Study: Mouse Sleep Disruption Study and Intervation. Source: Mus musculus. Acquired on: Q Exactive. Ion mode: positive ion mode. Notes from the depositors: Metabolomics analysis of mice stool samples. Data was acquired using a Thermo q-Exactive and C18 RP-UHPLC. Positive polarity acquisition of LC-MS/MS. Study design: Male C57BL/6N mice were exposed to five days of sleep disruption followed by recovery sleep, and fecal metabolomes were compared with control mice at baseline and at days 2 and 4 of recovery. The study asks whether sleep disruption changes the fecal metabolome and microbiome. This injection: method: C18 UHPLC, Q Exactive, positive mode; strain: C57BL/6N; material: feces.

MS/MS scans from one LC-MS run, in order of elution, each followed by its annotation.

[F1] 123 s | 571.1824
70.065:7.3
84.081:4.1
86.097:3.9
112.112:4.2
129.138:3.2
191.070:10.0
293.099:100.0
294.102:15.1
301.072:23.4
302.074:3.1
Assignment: No annotation.

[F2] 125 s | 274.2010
70.065:3.6 C4H8N+
81.070:2.0 C6H9+
95.085:2.1 C7H11+
114.055:6.0 C5H8NO2+
142.050:4.9 C6H8NO3+
160.060:5.4 C6H10NO4+
212.164:6.3 C12H22NO2+ loss of C2H6O2
220.170:3.2 C14H22NO+ loss of 3 H2O
232.928:2.8
238.180:11.3 C14H24NO2+ loss of 2 H2O
250.939:2.0
256.191:46.8 C14H26NO3+ loss of H2O
257.194:9.5
274.201:100.0 C14H28NO4+ precursor
Assignment: Likely formula C14H27NO4 ([M+H]+, ion C14H28NO4+).

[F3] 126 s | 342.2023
70.065:25.9 C4H8N+
86.097:74.2 C5H12N+
112.112:10.7 C7H14N+
116.071:100.0 C5H10NO2+
142.123:15.5 C8H16NO+
163.075:11.3 C10H11O2+
173.092:15.0 C7H13N2O3+
199.144:53.4 C10H19N2O2+
199.180:32.3 C11H23N2O+
227.139:34.9 C11H19N2O3+
227.174:9.4
255.170:38.6 C13H23N2O3+ loss of C3H5NO2
301.072:45.5
342.201:26.0 C16H28N3O5+ precursor
Assignment: Likely formula C16H27N3O5 ([M+H]+, ion C16H28N3O5+).

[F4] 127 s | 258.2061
70.065:4.5 C4H8N+
72.081:2.0 C4H10N+
81.070:3.0 C6H9+
86.097:1.5 C5H12N+
95.086:3.7 C7H11+
117.070:1.7 C9H9+
123.044:1.9 C7H7O2+
177.091:2.0
195.101:2.1
222.185:10.1 C14H24NO+ loss of 2 H2O
223.097:1.7
240.196:21.5 C14H26NO2+ loss of H2O
241.199:4.4
258.206:100.0 C14H28NO3+ precursor
Assignment: Likely formula C14H27NO3 ([M+H]+, ion C14H28NO3+).
Structure candidates for C14H27NO3 [M+H]+, most likely first: 0.26 CC1NC(CCCCCCCC(=O)O)CCC1O; 0.74 none of these

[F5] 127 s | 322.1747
70.065:25.9 C4H8N+
72.081:38.3 C4H10N+
84.081:17.4 C5H10N+
86.096:27.2 C5H12N+
110.071:10.3 C5H8N3+
116.071:10.5 C5H10NO2+
120.081:52.9 C8H10N+
124.076:77.0 C7H10NO+
129.102:100.0 C6H13N2O+
130.106:4.7
136.076:10.7 C8H10NO+
157.097:19.5 C7H13N2O2+
166.086:36.5 C9H12NO2+
322.173:14.4 C16H24N3O4+ precursor
Assignment: Likely formula C16H23N3O4 ([M+H]+, ion C16H24N3O4+).

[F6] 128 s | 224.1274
67.055:11.8 C5H7+
81.070:54.1 C6H9+
93.070:18.1 C7H9+
95.085:100.0 C7H11+
96.089:9.8
107.085:36.9 C8H11+
109.101:38.5 C8H13+
121.065:7.6 C8H9O+
121.101:12.1
123.117:27.6 C9H15+
163.148:27.7
165.055:14.5 C9H9O3+ loss of C3H9N
205.159:10.0
224.128:31.0 C12H18NO3+ precursor
Assignment: Composition C12H18NO3+; not identified further.

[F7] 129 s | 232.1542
62.060:23.0 C2H8NO+
97.101:6.8 C7H13+
107.085:3.0
124.112:5.4 C8H14N+
125.096:5.7 C8H13O+
170.118:3.3
196.133:58.3 C11H18NO2+ loss of 2 H2O
197.137:8.6
214.144:100.0 C11H20NO3+ loss of H2O
215.147:14.2
Assignment: Composition C11H22NO4+; not identified further. Likely class: Hydroxy acids and derivatives.

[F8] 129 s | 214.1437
79.054:6.5 C6H7+
84.081:6.0 C5H10N+
86.096:7.1 C5H12N+
88.076:17.1 C4H10NO+
93.070:6.2 C7H9+
95.085:7.6 C7H11+
107.085:7.1 C8H11+
109.101:3.9 C8H13+
124.112:6.6 C8H14N+ loss of C3H6O3
168.138:7.7 C10H18NO+ loss of CH2O2
179.070:7.1
196.133:82.7 C11H18NO2+ loss of H2O
197.137:15.6
214.144:100.0 C11H20NO3+ precursor
Assignment: Composition C11H20NO3+; not identified further.
